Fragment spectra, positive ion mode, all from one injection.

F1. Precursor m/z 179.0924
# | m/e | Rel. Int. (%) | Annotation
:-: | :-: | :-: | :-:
1 | 89.0215 | 2 | 
2 | 95.0608 | 26 | C5H7N2+ (loss of C3H4N2O)
3 | 96.0571 | 2 | 
4 | 98.0979 | 3 | 
5 | 110.0725 | 4 | 
6 | 120.0564 | 4 | C6H6N3+ (loss of C2H5NO)
7 | 135.0820 | 3 | 
8 | 137.0822 | 100 | C6H9N4+ (loss of C2H2O)
9 | 138.0870 | 5 | 
10 | 161.0837 | 4 | 
11 | 163.1125 | 3 | 
12 | 179.0930 | 21 | C8H11N4O+ precursor
Call: C8H11N4O+; most likely C8H10N4O as [M+H]+. No structure assigned. Confidence 0.90. Elutes at 5 s.

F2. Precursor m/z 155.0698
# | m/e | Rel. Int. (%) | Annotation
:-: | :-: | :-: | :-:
1 | 81.0712 | 12 | C6H9+ (loss of C2H2O3)
2 | 82.0663 | 3 | 
3 | 83.0497 | 41 | C5H7O+ (loss of C3H4O2)
4 | 95.0502 | 5 | C6H7O+ (loss of C2H4O2)
5 | 96.0456 | 4 | 
6 | 97.0298 | 4 | C5H5O2+ (loss of C3H6O)
7 | 97.0661 | 3 | C6H9O+ (loss of C2H2O2)
8 | 99.0451 | 7 | C5H7O2+ (loss of C3H4O)
9 | 101.0613 | 16 | C5H9O2+ (loss of C3H2O)
10 | 109.1020 | 6 | 
11 | 110.0612 | 5 | 
12 | 111.0456 | 43 | C6H7O2+ (loss of C2H4O)
13 | 111.0756 | 4 | 
14 | 112.0772 | 4 | 
15 | 113.0610 | 13 | C6H9O2+ (loss of C2H2O)
16 | 114.1293 | 4 | 
17 | 127.0769 | 14 | C7H11O2+ (loss of CO)
18 | 128.0718 | 4 | 
19 | 129.0565 | 14 | C6H9O3+ (loss of C2H2)
20 | 148.9071 | 3 | 
21 | 153.1008 | 3 | 
22 | 155.0702 | 100 | 
Call: Composition C8H11O3+; not identified further. Possibly formed in the source. Confidence 0.91. Elutes at 5 s.

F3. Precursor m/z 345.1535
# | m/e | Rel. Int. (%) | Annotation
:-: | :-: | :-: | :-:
1 | 83.0501 | 5 | C5H7O+
2 | 87.0451 | 6 | C4H7O2+
3 | 111.0454 | 21 | C6H7O2+
4 | 129.0557 | 7 | C6H9O3+
5 | 155.0703 | 100 | 
6 | 173.0810 | 70 | 
7 | 217.1109 | 24 | 
8 | 235.1561 | 5 | 
9 | 259.0614 | 5 | 
10 | 345.1537 | 50 | C16H25O8+ precursor
Call: Composition C16H25O8+; not identified further. Confidence 0.99. Elutes at 6 s.

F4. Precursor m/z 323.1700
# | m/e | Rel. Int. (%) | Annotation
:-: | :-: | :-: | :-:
1 | 87.0456 | 3 | 
2 | 89.0610 | 5 | C4H9O2+
3 | 111.0456 | 23 | C6H7O2+
4 | 118.9866 | 3 | 
5 | 129.0560 | 4 | C6H9O3+
6 | 134.1187 | 2 | 
7 | 155.0703 | 46 | 
8 | 156.0755 | 4 | 
9 | 173.0808 | 60 | 
10 | 174.0855 | 4 | 
11 | 199.0984 | 7 | 
12 | 210.2501 | 2 | 
13 | 217.1070 | 100 | C10H17O5+
14 | 218.1140 | 16 | 
15 | 261.1349 | 5 | C12H21O6+ (loss of C2H6O2)
16 | 268.9484 | 3 | 
17 | 285.0117 | 4 | 
18 | 299.0654 | 5 | 
Call: Composition C14H27O8+; not identified further. Confidence 0.98. Elutes at 7 s.

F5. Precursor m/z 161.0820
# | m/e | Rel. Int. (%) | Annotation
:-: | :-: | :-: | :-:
1 | 78.0344 | 3 | 
2 | 79.0297 | 13 | C4H3N2+ (loss of C4H6N2)
3 | 80.0500 | 4 | 
4 | 81.0453 | 2 | 
5 | 92.0499 | 10 | C6H6N+ (loss of C2H3N3)
6 | 93.0452 | 58 | C5H5N2+ (loss of C3H4N2)
7 | 94.0407 | 3 | 
8 | 94.0477 | 3 | 
9 | 94.0532 | 2 | 
10 | 95.0609 | 18 | C5H7N2+ (loss of C3H2N2)
11 | 96.0448 | 23 | 
12 | 105.0452 | 3 | 
13 | 107.0607 | 7 | C6H7N2+ (loss of C2H2N2)
14 | 108.0561 | 6 | C5H6N3+ (loss of C3H3N)
15 | 111.0555 | 11 | 
16 | 119.0606 | 21 | C7H7N2+ (loss of CH2N2)
17 | 120.0558 | 92 | C6H6N3+ (loss of C2H3N)
18 | 121.0643 | 28 | 
19 | 134.0713 | 20 | C7H8N3+ (loss of HCN)
20 | 136.0504 | 4 | 
21 | 144.0559 | 3 | 
22 | 161.0821 | 100 | C8H9N4+ precursor
Call: Composition C8H9N4+; not identified further. Confidence 1.00. Elutes at 8 s.

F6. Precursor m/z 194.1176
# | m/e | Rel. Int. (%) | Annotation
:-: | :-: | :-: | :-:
1 | 82.9345 | 2 | 
2 | 89.0602 | 17 | 
3 | 107.0506 | 3 | C7H7O+ (loss of C4H9NO)
4 | 109.9601 | 3 | 
5 | 126.9730 | 2 | 
6 | 131.9524 | 2 | 
7 | 133.0860 | 4 | 
8 | 135.0440 | 56 | C8H7O2+ (loss of C3H9N)
9 | 136.0477 | 4 | 
10 | 141.9721 | 3 | 
11 | 142.9801 | 5 | 
12 | 149.9614 | 3 | 
13 | 170.9729 | 8 | 
14 | 172.9535 | 3 | 
15 | 172.9796 | 2 | 
16 | 188.9242 | 6 | 
17 | 190.9657 | 2 | 
18 | 194.1175 | 100 | C11H16NO2+ precursor
Call: Composition C11H16NO2+; not identified further. Confidence 0.99. Elutes at 12 s.

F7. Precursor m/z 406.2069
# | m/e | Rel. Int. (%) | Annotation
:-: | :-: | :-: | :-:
1 | 97.0298 | 10 | C5H5O2+
2 | 98.0331 | 9 | 
3 | 111.0454 | 8 | C6H7O2+
4 | 155.0702 | 74 | 
5 | 156.0749 | 9 | 
6 | 161.9907 | 5 | 
7 | 173.0832 | 28 | 
8 | 217.1103 | 8 | 
9 | 236.0833 | 22 | 
10 | 365.1111 | 8 | 
11 | 389.1805 | 100 | C18H29O9+ (loss of NH3)
12 | 390.1919 | 22 | 
Call: Composition C18H32NO9+; not identified further. Class: Carboxylic acids and derivatives. Confidence 0.99. Elutes at 16 s.

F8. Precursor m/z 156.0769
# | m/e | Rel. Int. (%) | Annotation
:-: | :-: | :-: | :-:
1 | 83.0609 | 4 | C4H7N2+ (loss of C2H3NO2)
2 | 93.0452 | 3 | 
3 | 95.0608 | 6 | C5H7N2+ (loss of CH3NO2)
4 | 110.0715 | 100 | C5H8N3+ histidine immonium
5 | 111.0556 | 3 | 
6 | 111.0749 | 6 | 
7 | 130.0629 | 3 | 
8 | 156.0766 | 19 | C6H10N3O2+ precursor
Call: C6H9N3O2, seen as [M+H]+; assigned to histidine, NC(Cc1c[nH]cn1)C(=O)O. Class: Carboxylic acids and derivatives. Confidence 0.91. Elutes at 18 s.
Structure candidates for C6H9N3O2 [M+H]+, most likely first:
  histidine, NC(Cc1c[nH]cn1)C(=O)O (0.91)
  not listed (0.09)

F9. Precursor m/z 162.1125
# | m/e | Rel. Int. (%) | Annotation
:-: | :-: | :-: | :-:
1 | 84.0449 | 34 | C4H6NO+ (loss of C3H10O2)
2 | 84.0813 | 1 | C5H10N+ (loss of C2H6O3)
3 | 85.0289 | 7 | C4H5O2+ (loss of C3H11NO)
4 | 85.0482 | 2 | 
5 | 98.0604 | 14 | C5H8NO+ (loss of C2H8O2)
6 | 99.0444 | 1 | 
7 | 99.0636 | 1 | 
8 | 102.0553 | 1 | 
9 | 102.0917 | 7 | C5H12NO+ (loss of C2H4O2)
10 | 103.0393 | 25 | C4H7O3+ (loss of C3H9N)
11 | 104.0426 | 1 | 
12 | 116.0708 | 29 | C5H10NO2+ (loss of C2H6O)
13 | 116.1071 | 1 | 
14 | 117.0549 | 2 | C5H9O3+ (loss of C2H7N)
15 | 117.0741 | 2 | 
16 | 119.0605 | 1 | 
17 | 120.9662 | 3 | 
18 | 130.0499 | 12 | 
19 | 144.0654 | 5 | 
20 | 145.0495 | 4 | 
21 | 156.9746 | 3 | 
22 | 162.1123 | 100 | C7H16NO3+ precursor
Call: Composition C7H16NO3+; not identified further. Confidence 1.00. Elutes at 21 s.

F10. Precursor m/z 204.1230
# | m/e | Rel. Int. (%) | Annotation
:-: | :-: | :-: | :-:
1 | 85.0289 | 100 | C4H5O2+
2 | 86.0322 | 5 | 
3 | 102.0375 | 20 | 
4 | 102.0553 | 11 | C4H8NO2+
5 | 116.0167 | 3 | 
6 | 116.1072 | 2 | 
7 | 144.1019 | 4 | 
8 | 145.0495 | 16 | C6H9O4+ (loss of C3H9N)
9 | 188.0374 | 3 | 
10 | 204.1229 | 44 | C9H18NO4+ precursor
Call: Composition C9H18NO4+; not identified further. Confidence 1.00. Elutes at 24 s.
Structure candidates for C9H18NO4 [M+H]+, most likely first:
  Acetylcarnitine, CC(=O)OC(CC(=O)O)C[N+](C)(C)C (0.30)
  not listed (0.70)

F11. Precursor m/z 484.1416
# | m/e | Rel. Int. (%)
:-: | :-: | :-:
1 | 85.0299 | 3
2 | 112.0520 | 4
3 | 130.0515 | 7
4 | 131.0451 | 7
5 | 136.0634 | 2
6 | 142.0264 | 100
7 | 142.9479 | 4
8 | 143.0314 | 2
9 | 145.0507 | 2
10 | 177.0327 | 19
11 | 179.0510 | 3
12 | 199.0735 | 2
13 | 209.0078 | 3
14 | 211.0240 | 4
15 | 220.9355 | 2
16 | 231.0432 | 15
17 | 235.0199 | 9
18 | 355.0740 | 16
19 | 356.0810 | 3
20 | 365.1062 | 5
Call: No confident match or formula. Elutes at 24 s.

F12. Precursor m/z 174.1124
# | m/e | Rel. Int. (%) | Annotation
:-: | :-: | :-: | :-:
1 | 84.0449 | 48 | C4H6NO+ (loss of C4H10O2)
2 | 84.9602 | 6 | 
3 | 86.0064 | 5 | 
4 | 86.9904 | 2 | 
5 | 100.0760 | 16 | C5H10NO+ (loss of C3H6O2)
6 | 100.9913 | 5 | 
7 | 105.0007 | 4 | 
8 | 111.0443 | 2 | C6H7O2+ (loss of C2H9NO)
9 | 112.0218 | 6 | 
10 | 114.0915 | 19 | C6H12NO+ (loss of C2H4O2)
11 | 115.1001 | 4 | 
12 | 116.0708 | 8 | C5H10NO2+ (loss of C3H6O)
13 | 119.0017 | 4 | 
14 | 130.0323 | 19 | 
15 | 130.0498 | 21 | C5H8NO3+ (loss of C3H8)
16 | 130.0863 | 23 | C6H12NO2+ (loss of C2H4O)
17 | 131.0339 | 3 | 
18 | 148.0425 | 5 | 
19 | 156.0405 | 4 | 
20 | 158.0923 | 3 | 
21 | 165.0069 | 5 | 
22 | 174.1124 | 100 | C8H16NO3+ precursor
Call: Composition C8H16NO3+; not identified further. Confidence 0.98. Elutes at 25 s.

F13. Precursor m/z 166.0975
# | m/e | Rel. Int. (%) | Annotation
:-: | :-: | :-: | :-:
1 | 96.0812 | 5 | C6H10N+ (loss of C2H2N2O)
2 | 106.0654 | 4 | 
3 | 121.0761 | 11 | C7H9N2+ (loss of CH3NO)
4 | 123.0442 | 2 | 
5 | 123.0918 | 3 | 
6 | 124.0757 | 8 | C7H10NO+ (loss of CH2N2)
7 | 134.0473 | 2 | 
8 | 144.9974 | 2 | 
9 | 149.0708 | 100 | C8H9N2O+ (loss of NH3)
10 | 150.0744 | 11 | 
11 | 166.0973 | 6 | C8H12N3O+ precursor
Call: C8H12N3O+; most likely C8H11N3O as [M+H]+. No structure assigned. Confidence 0.81. Elutes at 26 s.
Structure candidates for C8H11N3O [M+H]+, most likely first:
  (3-amino-4-methylphenyl)urea, Cc1ccc(NC(N)=O)cc1N (0.25)
  (5-amino-2-methylphenyl)urea, Cc1ccc(N)cc1NC(N)=O (0.11)
  (3-amino-2-methylphenyl)urea, Cc1c(N)cccc1NC(N)=O (0.03)
  not listed (0.61)

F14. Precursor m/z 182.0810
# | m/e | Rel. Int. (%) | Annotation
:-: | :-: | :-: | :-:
1 | 86.0969 | 4 | 
2 | 91.0546 | 8 | C7H7+ (loss of C2H5NO3)
3 | 95.0495 | 3 | C6H7O+ (loss of C3H5NO2)
4 | 113.9639 | 5 | 
5 | 116.9664 | 2 | 
6 | 119.0493 | 24 | C8H7O+ (loss of CH5NO2)
7 | 120.0526 | 2 | 
8 | 122.0602 | 3 | 
9 | 123.0441 | 38 | C7H7O2+ (loss of C2H5NO)
10 | 124.0474 | 4 | 
11 | 124.9998 | 3 | 
12 | 130.9818 | 3 | 
13 | 131.9740 | 3 | 
14 | 136.0756 | 100 | C8H10NO+ (loss of CH2O2)
15 | 137.0791 | 11 | 
16 | 144.9973 | 2 | 
17 | 147.0439 | 20 | C9H7O2+ (loss of H2O + NH3)
18 | 148.0473 | 2 | 
19 | 159.0129 | 14 | 
20 | 165.0544 | 43 | C9H9O3+ (loss of NH3)
21 | 166.0577 | 5 | 
22 | 182.0804 | 4 | C9H12NO3+ precursor
Call: Level 2: Tyrosine | C9H11NO3 | [M+H]+ | NC(Cc1ccc(O)cc1)C(=O)O Isomers are not excluded. Elutes at 26 s.

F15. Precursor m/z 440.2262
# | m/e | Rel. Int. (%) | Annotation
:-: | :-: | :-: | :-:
1 | 85.0291 | 14 | C4H5O2+
2 | 97.0299 | 8 | C5H5O2+
3 | 98.9846 | 11 | 
4 | 112.0884 | 9 | C5H10N3+
5 | 115.0878 | 3 | C5H11N2O+
6 | 116.0709 | 20 | C5H10NO2+
7 | 127.0407 | 8 | C6H7O3+
8 | 127.0883 | 2 | C6H11N2O+
9 | 136.0637 | 7 | 
10 | 145.0516 | 7 | 
11 | 163.0616 | 2 | 
12 | 173.0945 | 33 | 
13 | 174.0972 | 3 | 
14 | 181.0986 | 3 | C9H13N2O2+
15 | 209.0955 | 6 | 
16 | 231.0878 | 2 | 
17 | 240.1495 | 11 | C15H18N3+
18 | 268.1402 | 22 | C11H18N5O3+
19 | 269.1466 | 2 | C8H21N4O6+
20 | 275.9984 | 2 | 
21 | 343.1773 | 2 | 
22 | 440.2250 | 100 | C18H30N7O6+ precursor
Call: C18H30N7O6+; most likely C18H29N7O6 as [M+H]+. No structure assigned. Class: Polypeptides. Confidence 0.93. Elutes at 32 s.
Structure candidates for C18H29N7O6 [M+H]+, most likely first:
  N=C(N)NCCCC(NC(=O)C1CCC(=O)N1)C(=O)NCC(=O)N1CCCC1C(=O)O (in silico) (0.18)
  not listed (0.82)

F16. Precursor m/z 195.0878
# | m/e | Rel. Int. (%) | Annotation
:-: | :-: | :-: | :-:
1 | 89.0602 | 43 | 
2 | 90.0634 | 2 | 
3 | 107.0705 | 2 | 
4 | 133.0860 | 10 | 
5 | 135.0443 | 4 | 
6 | 135.0551 | 24 | C7H7N2O+ (loss of CH4N2O)
7 | 136.0587 | 2 | 
8 | 144.9975 | 3 | 
9 | 161.0344 | 12 | 
10 | 172.9524 | 7 | 
11 | 172.9921 | 3 | 
12 | 178.0610 | 100 | C8H8N3O2+ (loss of NH3)
13 | 179.0647 | 11 | 
14 | 190.9635 | 3 | 
15 | 195.0891 | 3 | C8H11N4O2+ precursor
Call: Composition C8H11N4O2+; not identified further. Confidence 1.00. Elutes at 34 s.
Structure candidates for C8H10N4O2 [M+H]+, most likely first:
  [3-(carbamoylamino)phenyl]urea, NC(=O)Nc1cccc(NC(N)=O)c1 (0.38)
  3-(2-carbamoylhydrazinyl)benzamide, NC(=O)NNc1cccc(C(N)=O)c1 (0.04)
  not listed (0.58)

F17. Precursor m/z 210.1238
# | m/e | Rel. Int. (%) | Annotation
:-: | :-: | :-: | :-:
1 | 148.0629 | 3 | 
2 | 149.0710 | 8 | C8H9N2O+ (loss of C2H7NO)
3 | 160.0630 | 5 | 
4 | 175.0865 | 85 | C10H11N2O+ (loss of H2O + NH3)
5 | 176.0900 | 11 | 
6 | 192.1130 | 7 | C10H14N3O+ (loss of H2O)
7 | 193.0971 | 100 | C10H13N2O2+ (loss of NH3)
8 | 194.1005 | 13 | 
9 | 210.1236 | 28 | C10H16N3O2+ precursor
Call: C10H16N3O2+; most likely C10H15N3O2 as [M+H]+. No structure assigned. Class: Benzene and substituted derivatives. Confidence 0.98. Elutes at 36 s.

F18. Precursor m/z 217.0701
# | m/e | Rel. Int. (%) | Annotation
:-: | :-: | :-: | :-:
1 | 83.0497 | 4 | C5H7O+
2 | 85.0289 | 1 | C4H5O2+
3 | 85.0662 | 1 | C5H9O+
4 | 87.0446 | 1 | C4H7O2+
5 | 89.0602 | 2 | 
6 | 100.1135 | 3 | 
7 | 101.0600 | 3 | C5H9O2+
8 | 101.1169 | 2 | 
9 | 111.0443 | 13 | C6H7O2+
10 | 112.0490 | 1 | 
11 | 127.0754 | 2 | 
12 | 129.0546 | 5 | 
13 | 154.9437 | 1 | 
14 | 155.0702 | 26 | 
15 | 156.0736 | 3 | 
16 | 172.9528 | 3 | 
17 | 173.0808 | 15 | 
18 | 174.0843 | 2 | 
19 | 194.9464 | 4 | 
20 | 199.0969 | 2 | 
21 | 200.0430 | 10 | C8H7N3NaO2+ (loss of NH3)
22 | 217.0701 | 100 | C8H10N4NaO2+ precursor
Call: Composition C8H10N4NaO2+; not identified further. Another ion of the same compound would help confirm this. Confidence 0.97. Elutes at 38 s.

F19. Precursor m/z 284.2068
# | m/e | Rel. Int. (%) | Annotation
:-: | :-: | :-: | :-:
1 | 87.0450 | 6 | C4H7O2+
2 | 88.0404 | 3 | 
3 | 89.0602 | 72 | C4H9O2+
4 | 97.0300 | 3 | 
5 | 103.0403 | 4 | C4H7O3+
6 | 133.0877 | 57 | 
7 | 134.0903 | 3 | 
8 | 136.0617 | 18 | 
9 | 151.0976 | 7 | C6H15O4+
10 | 152.0566 | 22 | C4H10NO5+
11 | 177.1135 | 6 | 
12 | 194.8056 | 2 | 
13 | 196.1335 | 15 | C11H18NO2+ (loss of CH12O4)
14 | 203.0243 | 3 | 
15 | 204.0284 | 3 | 
16 | 232.0857 | 3 | 
17 | 239.1487 | 100 | C10H23O6+ (loss of C2H7N)
18 | 240.1568 | 11 | 
19 | 241.0334 | 2 | 
20 | 258.8905 | 3 | 
21 | 261.0035 | 3 | 
22 | 267.0144 | 4 | 
Call: Composition C12H30NO6+; not identified further. Confidence 0.98. Elutes at 51 s.

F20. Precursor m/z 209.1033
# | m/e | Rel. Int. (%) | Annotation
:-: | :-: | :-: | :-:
1 | 147.0552 | 4 | 
2 | 149.0709 | 25 | C8H9N2O+ (loss of CH4N2O)
3 | 150.0744 | 3 | 
4 | 175.0501 | 11 | 
5 | 192.0766 | 100 | C9H10N3O2+ (loss of NH3)
6 | 193.0803 | 12 | 
7 | 209.1033 | 4 | C9H13N4O2+ precursor
Call: Composition C9H13N4O2+; not identified further. Confidence 1.00. Elutes at 52 s.

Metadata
Sample origin: Homo sapiens
MS platform: Q Exactive
Preparation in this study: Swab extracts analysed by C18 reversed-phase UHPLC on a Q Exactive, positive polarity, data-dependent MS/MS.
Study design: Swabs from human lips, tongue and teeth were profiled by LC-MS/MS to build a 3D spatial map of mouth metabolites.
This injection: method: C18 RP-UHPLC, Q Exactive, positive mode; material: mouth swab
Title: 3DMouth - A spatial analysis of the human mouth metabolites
